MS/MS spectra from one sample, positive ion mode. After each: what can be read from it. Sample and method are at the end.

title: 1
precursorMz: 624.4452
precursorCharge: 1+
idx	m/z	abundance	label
1	165.090	33	C10H13O2+
2	431.387	100	C29H51O2+
3	607.420	15	C35H59O8+ loss of NH3
4	624.445	75	C35H62NO8+ precursor
$$$$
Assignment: Ion C35H62NO8+, likely [M+NH4]+ of C35H58O8; structure open. Estimated probability 1.00. RT = 3.1 min.
Chance of each structure for C35H58O8 [M+NH4]+: 23% Cc1c(C)c2c(c(C)c1OC1OC(C(=O)O)C(O)C(O)C1O)CCC(C)(CCCC(C)CCCC(C)CCCC(C)C)O2 (in silico) | 77% none of these

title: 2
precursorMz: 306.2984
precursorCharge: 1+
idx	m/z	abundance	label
1	57.075	2
2	71.085	3
3	89.060	31
4	97.065	4
5	107.070	100	C4H11O3+
6	113.057	6
7	219.161	10
8	271.165	5
9	289.273	67	C17H37O3+ loss of NH3
10	306.302	40	C17H40NO3+ precursor
$$$$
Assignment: Ion C17H40NO3+, likely [M+NH4]+ of C17H36O3; structure open. Class: Organooxygen compounds. Estimated probability 0.95. RT = 2.4 min.
Chance of each structure for C17H36O3 [M+NH4]+: 44% 2-(2-tridecoxyethoxy)ethanol, CCCCCCCCCCCCCOCCOCCO | 3% 2-[2-(11-methyldodecoxy)ethoxy]ethanol, CC(C)CCCCCCCCCCOCCOCCO | 53% none of these

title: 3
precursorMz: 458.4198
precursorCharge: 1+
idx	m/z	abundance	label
1	98.095	1
2	156.140	2
3	174.149	11	C9H20NO2+
4	325.309	14	C21H41O2+
5	423.383	1	C27H51O3+ loss of H2O + NH3
6	440.415	1
7	441.389	1
8	458.420	100	C27H56NO4+ precursor
$$$$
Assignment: Ion C27H56NO4+, likely [M+H]+ of C27H55NO4; structure open. Estimated probability 0.94. RT = 5.0 min.
Chance of each structure for C27H55NO4 [M+H]+: 10% CCCCCCCCCCCCCCCCCC(=O)OC(C)CN(CC(C)O)CC(C)O (in silico) | 90% none of these

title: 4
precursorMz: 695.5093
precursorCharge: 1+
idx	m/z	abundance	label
1	74.098	1
2	146.978	1
3	472.444	1
4	490.467	1
5	512.442	18
6	580.539	6
7	636.435	26	C34H64NNaO6P+ loss of C3H9N
8	693.285	1
9	695.510	100	C37H73N2NaO6P+ precursor
$$$$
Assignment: [M+Na]+ of SM 32:2;O2, C37H73N2O6P. Estimated probability 0.96. RT = 4.6 min

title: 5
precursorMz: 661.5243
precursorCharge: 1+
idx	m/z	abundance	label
1	184.074	49	C5H15NO4P+
2	643.518	1
3	661.529	100	C36H74N2O6P+ precursor
$$$$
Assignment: Ion C36H74N2O6P+, likely [M+H]+ of C36H73N2O6P; structure open. Estimated probability 0.99. RT = 4.8 min

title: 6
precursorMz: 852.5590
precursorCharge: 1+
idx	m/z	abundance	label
1	184.071	14
2	444.385	4	C29H50NO2+
3	445.360	3
4	462.394	7	C29H52NO3+
5	575.504	100	C37H67O4+
6	697.521	2
7	793.537	3
8	834.596	60
9	835.498	4
10	835.531	10	C43H80O13P+ loss of NH3
11	835.566	5
$$$$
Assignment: PI 34:2, C43H79O13P, [M+NH4]+; phosphatidylinositol by its class-specific fragments. RT = 5.3 min

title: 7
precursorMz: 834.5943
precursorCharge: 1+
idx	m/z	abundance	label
1	184.074	2	C12H10NO+
2	236.235	8
3	254.249	2	C16H32NO+
4	264.268	4	C18H34N+
5	462.467	3	C31H60NO+
6	474.466	6	C32H60NO+
7	492.476	31	C32H62NO2+
8	510.482	7
9	649.504	2
10	654.533	4	C38H72NO7+
11	774.506	2
12	775.483	1
13	776.532	2
14	816.579	52	C44H82NO12+ loss of H2O
15	834.592	100	C44H84NO13+ precursor
$$$$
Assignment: Composition C44H84NO13+; not identified further. Estimated probability 0.99. RT = 5.2 min

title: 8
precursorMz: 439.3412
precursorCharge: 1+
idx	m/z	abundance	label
1	71.086	7	C5H11+
2	95.084	5	C7H11+
3	119.082	4
4	163.146	7
5	177.163	5	C13H21+
6	191.187	8
7	203.180	8	C15H23+
8	217.197	4
9	315.305	7	C23H39+
10	333.304	10
11	333.316	35	C23H41O+
12	351.325	45	C23H43O2+ loss of C3H4O3
13	361.310	13	C24H41O2+ loss of C2H6O3
14	379.122	16
15	379.316	11
16	395.358	12
17	395.367	5
18	439.339	100	C26H47O5+ precursor
$$$$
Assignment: Composition C26H47O5+; not identified further. Another ion of the same compound would help confirm this. Estimated probability 0.97. RT = 4.0 min

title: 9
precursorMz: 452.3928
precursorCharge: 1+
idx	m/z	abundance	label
1	89.061	10
2	133.086	18
3	151.098	2
4	177.113	5
5	195.121	3
6	239.149	93	C10H23O6+
7	435.371	40
8	452.395	100	C24H54NO6+ precursor
$$$$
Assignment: Ion C24H54NO6+, likely [M+NH4]+ of C24H50O6; structure open. Estimated probability 0.98. RT = 2.5 min.
Chance of each structure for C24H50O6 [M+NH4]+: 43% CCCCCCCCCCCCCCOCCOCCOCCOCCOCCO | 5% CCCCCCCCCCCCC(C)OCCOCCOCCOCCOCCO (in silico) | 52% none of these

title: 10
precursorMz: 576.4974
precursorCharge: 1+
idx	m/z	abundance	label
1	95.087	2
2	123.116	3
3	137.132	2
4	209.157	2
5	261.223	3
6	279.232	65	C18H31O2+
7	447.351	5
8	523.449	4	C36H59O2+ loss of 2 H2O + NH3
9	541.460	16	C36H61O3+ loss of H2O + NH3
10	559.470	100	C36H63O4+ loss of NH3
11	576.500	87	C36H66NO4+ precursor
$$$$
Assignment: Ion C36H66NO4+, likely [M+NH4]+ of C36H62O4; structure open. Class: Fatty Acyls. Estimated probability 0.98. RT = 4.1 min

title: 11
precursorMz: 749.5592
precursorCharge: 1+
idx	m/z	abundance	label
1	184.072	2
2	526.496	1
3	566.490	17
4	652.466	1
5	690.481	25	C38H70NNaO6P+ loss of C3H9N
6	691.560	2
7	749.555	100	C41H79N2NaO6P+ precursor
$$$$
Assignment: Ion C41H79N2NaO6P+, likely [M+Na]+ of C41H79N2O6P; structure open. Estimated probability 0.99. RT = 5.6 min

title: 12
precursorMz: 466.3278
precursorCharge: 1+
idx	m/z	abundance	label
1	155.012	1
2	267.177	1
3	294.314	33	C20H40N+
4	312.327	15	C20H42NO+
5	392.294	3	C20H43NO4P+ loss of C3H6O2
6	403.362	2
7	423.297	2
8	431.094	1
9	431.356	2
10	448.317	14	C23H47NO5P+ loss of H2O
11	449.138	1
12	449.374	1
13	466.331	100	C23H49NO6P+ precursor
$$$$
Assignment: Ion C23H49NO6P+, likely [M+H]+ of C23H48NO6P; structure open. Estimated probability 0.97. RT = 2.9 min

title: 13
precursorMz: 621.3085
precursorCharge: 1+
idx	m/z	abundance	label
1	213.164	1
2	215.143	3	C15H19O+
3	223.052	9	C11H12O3P+
4	241.062	1
5	241.195	1
6	243.175	1
7	271.206	7	C19H27O+
8	279.115	10
9	297.126	1
10	335.177	10
11	377.092	1
12	397.060	3	C17H19O7P2+
13	433.154	4	C19H31O7P2+
14	453.123	15	C21H27O7P2+
15	509.184	47	C25H35O7P2+
16	565.247	33	C29H43O7P2+ loss of C4H8
17	619.336	1
18	621.308	100	C33H51O7P2+ precursor
$$$$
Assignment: Ion C33H51O7P2+, likely [M+H]+ of C33H50O7P2; structure open. Estimated probability 0.95. RT = 4.8 min.
Chance of each structure for C33H50O7P2 [M+H]+: 30% CC(C)(C)c1ccc(OP2OCC3(CO2)COP(=O)(Oc2ccc(C(C)(C)C)cc2C(C)(C)C)OC3)c(C(C)(C)C)c1 | 4% CC(C)(C)c1ccc(OP2(=O)OCC3(CO2)COP(=O)(c2ccc(C(C)(C)C)cc2C(C)(C)C)OC3)c(C(C)(C)C)c1 (in silico) | 66% none of these

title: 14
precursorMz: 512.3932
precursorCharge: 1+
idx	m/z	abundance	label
1	177.091	7	C11H13O2+
2	323.329	9	C22H43O+
3	335.332	8	C23H43O+
4	361.311	6	C24H41O2+
5	363.327	10	C24H43O2+
6	379.357	38	C25H47O2+
7	381.339	6
8	389.341	9	C26H45O2+
9	407.351	13	C26H47O3+
10	417.342	6
11	421.367	75	C27H49O3+ loss of C2H5NO3
12	431.349	14	C28H47O3+ loss of CH7NO3
13	435.346	7	C27H47O4+ loss of C2H7NO2
14	449.362	32	C28H49O4+ loss of CH5NO2
15	467.373	39	C28H51O5+ loss of CH3NO
16	477.355	36	C29H49O5+ loss of H2O + NH3
17	495.368	58	C29H51O6+ loss of NH3
18	512.395	100	C29H54NO6+ precursor
$$$$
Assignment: Ion C29H54NO6+, likely [M+NH4]+ of C29H50O6; structure open. Estimated probability 0.88. RT = 3.9 min

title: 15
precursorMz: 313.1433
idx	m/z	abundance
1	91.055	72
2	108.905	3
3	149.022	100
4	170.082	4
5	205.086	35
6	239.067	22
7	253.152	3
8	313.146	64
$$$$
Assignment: Unassigned. RT = 5.2 min

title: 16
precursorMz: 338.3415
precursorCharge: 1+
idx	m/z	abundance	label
1	55.057	2
2	57.073	3
3	69.072	3
4	81.071	2
5	83.087	3
6	95.086	3	C7H11+
7	97.102	3
8	109.102	2	C8H13+
9	111.117	2	C8H15+
10	121.101	2	C9H13+
11	135.116	3	C10H15+
12	149.133	3	C11H17+
13	163.147	2	C12H19+
14	226.216	1	C14H28NO+
15	268.262	1	C17H34NO+ loss of C5H10
16	303.304	12	C22H39+ loss of H2O + NH3
17	321.315	20	C22H41O+ loss of NH3
18	338.342	100	C22H44NO+ precursor
$$$$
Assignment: Composition C22H44NO+; not identified further. Estimated probability 1.00. RT = 4.6 min

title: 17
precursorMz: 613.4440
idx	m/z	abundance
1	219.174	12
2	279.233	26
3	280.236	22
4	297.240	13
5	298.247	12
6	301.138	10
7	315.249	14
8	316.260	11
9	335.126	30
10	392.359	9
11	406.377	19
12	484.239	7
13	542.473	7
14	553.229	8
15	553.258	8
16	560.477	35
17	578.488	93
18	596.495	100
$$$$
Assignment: Unknown. RT = 2.9 min

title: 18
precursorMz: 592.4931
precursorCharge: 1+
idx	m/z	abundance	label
1	279.233	8	C18H31O2+
2	291.232	4	C19H31O2+
3	305.249	2
4	389.344	7	C26H45O2+
5	403.357	23	C27H47O2+
6	425.344	2
7	461.364	7	C29H49O4+
8	475.375	7	C30H51O4+
9	521.435	7	C36H57O2+ loss of H9NO3
10	539.443	15	C36H59O3+ loss of 2 H2O + NH3
11	557.455	100	C36H61O4+ loss of H2O + NH3
12	575.464	88	C36H63O5+ loss of NH3
$$$$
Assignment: Ion C36H66NO5+, likely [M+NH4]+ of C36H62O5; structure open. Estimated probability 0.93. RT = 2.7 min

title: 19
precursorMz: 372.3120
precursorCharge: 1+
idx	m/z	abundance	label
1	81.072	11
2	95.087	10
3	107.085	8	C8H11+
4	133.103	10
5	135.120	9
6	149.132	9	C11H17+
7	165.161	7
8	175.148	9	C13H19+
9	179.178	8	C13H23+
10	245.227	55	C18H29+
11	263.236	87	C18H31O+
12	283.264	100	C18H35O2+ loss of C3H7NO2
13	337.274	57	C21H37O3+ loss of H2O + NH3
14	355.108	28
15	355.254	8
16	355.286	42	C21H39O4+ loss of NH3
17	355.308	9
18	372.311	41	C21H42NO4+ precursor
$$$$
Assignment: [M+NH4]+ of MG 18:2, C21H38O4. Estimated probability 0.93. RT = 2.4 min

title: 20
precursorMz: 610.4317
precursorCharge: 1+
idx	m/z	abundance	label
1	151.074	23	C9H11O2+
2	175.074	2
3	417.370	68	C28H49O2+
4	441.376	4
5	482.371	7	C24H52NO8+
6	557.383	18	C34H53O6+ loss of 2 H2O + NH3
7	575.400	2
8	575.474	2
9	593.393	3
10	593.419	1
11	593.484	2
12	610.430	100	C34H60NO8+ precursor
$$$$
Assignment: Ion C34H60NO8+, likely [M+NH4]+ of C34H56O8; structure open. Estimated probability 0.98. RT = 3.0 min.
Chance of each structure for C34H56O8 [M+NH4]+: 19% Cc1c(OC2OC(C(=O)O)C(O)C(O)C2O)cc2c(c1C)OC(C)(CCCC(C)CCCC(C)CCCC(C)C)CC2 (in silico) | 81% none of these

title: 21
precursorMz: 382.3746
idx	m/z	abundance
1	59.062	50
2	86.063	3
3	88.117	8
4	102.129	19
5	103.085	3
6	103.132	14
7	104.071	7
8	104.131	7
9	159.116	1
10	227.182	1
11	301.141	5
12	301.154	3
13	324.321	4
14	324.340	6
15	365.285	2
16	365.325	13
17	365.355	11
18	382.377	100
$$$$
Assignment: No annotation. RT = 4.5 min

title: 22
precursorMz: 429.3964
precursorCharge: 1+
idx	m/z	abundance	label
1	59.061	8
2	67.055	5	C5H7+
3	69.072	2
4	88.119	2
5	109.101	35	C8H13+
6	127.116	5
7	165.091	19
8	383.324	5
9	393.370	32	C26H49O2+ loss of 2 H2O
10	411.384	100	C26H51O3+ loss of H2O
11	412.341	4
$$$$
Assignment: Ion C26H53O4+, likely [M+H]+ of C26H52O4; structure open. Estimated probability 0.98. RT = 4.6 min

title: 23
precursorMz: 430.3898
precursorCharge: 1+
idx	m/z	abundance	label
1	98.096	1	C6H12N+
2	116.108	1	C6H14NO+
3	156.137	3	C9H18NO+
4	174.148	8	C9H20NO2+
5	297.279	13	C19H37O2+
6	395.352	1	C25H47O3+ loss of H2O + NH3
7	412.375	1
8	413.359	1
9	430.388	100	C25H52NO4+ precursor
$$$$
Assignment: Ion C25H52NO4+, likely [M+H]+ of C25H51NO4; structure open. Estimated probability 0.98. RT = 4.3 min.
Chance of each structure for C25H51NO4 [M+H]+: 17% CCCCCCCCCCCCCCCC(=O)OC(C)CN(CC(C)O)CC(C)O (in silico) | 83% none of these

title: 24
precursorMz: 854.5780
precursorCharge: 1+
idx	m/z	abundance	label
1	71.062	4
2	184.073	5
3	577.518	76	C37H69O4+
4	836.607	10
5	837.547	13	C43H82O13P+ loss of NH3
6	854.584	100	C43H85NO13P+ precursor
$$$$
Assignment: [M+NH4]+ of PI 34:1, C43H81O13P (rule-based lipid annotation). RT = 5.7 min

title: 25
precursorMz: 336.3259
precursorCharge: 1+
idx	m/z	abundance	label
1	67.055	2	C5H7+
2	69.071	4	C5H9+
3	81.070	4	C6H9+
4	83.088	3
5	95.085	5	C7H11+
6	109.103	6
7	121.101	2	C9H13+
8	135.119	2
9	137.128	3
10	151.149	3	C11H19+
11	189.158	3
12	191.181	3
13	205.197	3
14	301.175	6
15	301.285	8
16	319.206	2
17	319.299	49	C22H39O+ loss of NH3
18	336.326	100	C22H42NO+ precursor
$$$$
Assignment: Composition C22H42NO+; not identified further. Estimated probability 0.98. RT = 3.9 min

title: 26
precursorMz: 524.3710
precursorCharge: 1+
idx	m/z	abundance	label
1	60.083	2
2	86.098	5
3	104.108	16	C5H14NO+
4	125.000	8	C2H6O4P+
5	166.063	4	C5H13NO3P+
6	184.073	51	C5H15NO4P+
7	258.111	6
8	341.305	13	C21H41O3+
9	447.287	6	C23H44O6P+ loss of C3H11NO
10	506.360	72	C26H53NO6P+ loss of H2O
11	522.704	7
12	524.370	100	C26H55NO7P+ precursor
$$$$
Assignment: [M+H]+ of LPC 18:0, C26H54NO7P (rule-based lipid annotation). RT = 2.5 min

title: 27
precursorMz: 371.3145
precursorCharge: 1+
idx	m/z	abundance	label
1	59.063	70
2	71.088	6
3	71.095	2
4	88.111	5
5	101.059	17	C5H9O2+
6	111.044	27	C6H7O2+
7	129.053	100	C6H9O3+
8	147.065	26	C6H11O4+
9	241.181	22	C14H25O3+
10	259.192	29
11	268.981	3
12	353.319	10
13	354.334	13
14	354.369	35
15	371.313	97	C22H43O4+ precursor
$$$$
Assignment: Ion C22H43O4+, likely [M+H]+ of C22H42O4; structure open. Estimated probability 0.99. RT = 5.1 min.
Chance of each structure for C22H42O4 [M+H]+: 30% Di(2-ethylhexyl) adipate, CCCCC(CC)COC(=O)CCCCC(=O)OCC(CC)CCCC | 24% Dioctyl adipate, CCCCCCCCOC(=O)CCCCC(=O)OCCCCCCCC | 46% none of these

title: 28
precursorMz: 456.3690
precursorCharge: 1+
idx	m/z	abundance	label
1	127.075	4
2	135.115	3
3	189.164	3
4	315.304	13	C23H39+
5	317.319	7	C23H41+
6	327.227	4
7	333.312	38
8	335.324	3
9	343.306	3
10	351.327	43	C23H43O2+
11	361.310	16	C24H41O2+ loss of C2H9NO3
12	377.341	5	C25H45O2+ loss of CH5NO3
13	379.324	8
14	395.354	9	C25H47O3+ loss of CH3NO2
15	415.277	9
16	421.322	4
17	439.344	100	C26H47O5+ loss of NH3
18	456.368	55	C26H50NO5+ precursor
$$$$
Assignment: Ion C26H50NO5+, likely [M+NH4]+ of C26H46O5; structure open. Estimated probability 0.97. RT = 4.0 min.
Chance of each structure for C26H46O5 [M+NH4]+: 46% CCCCCCCCCCCCCCCCCC=C1CC(CO)(COC(C)=O)OC1=O | 54% none of these

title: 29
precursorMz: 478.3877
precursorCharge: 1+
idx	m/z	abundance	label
1	88.077	3
2	88.113	82	C5H14N+
3	391.280	2
4	414.365	2
5	442.367	5	C29H48NO2+ loss of 2 H2O
6	460.380	10	C29H50NO3+ loss of H2O
7	478.387	100	C29H52NO4+ precursor
$$$$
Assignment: Composition C29H52NO4+; not identified further. Estimated probability 0.98. RT = 3.4 min

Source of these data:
Study design: Aedes albopictus were reared under short-day (diapause-inducing) or long-day (diapause-averting) photoperiod. Eggs were snap-frozen 11 days after oviposition. The study compares metabolomic and lipidomic profiles of diapausing and non-diapausing eggs.
Sample metadata: material: pooled human plasma standard; run type: standard; method: QTOF positive mode
Project: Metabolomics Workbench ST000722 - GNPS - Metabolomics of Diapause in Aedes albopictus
Keywords: Metabolomics Workbench, ST000722, MS analysis
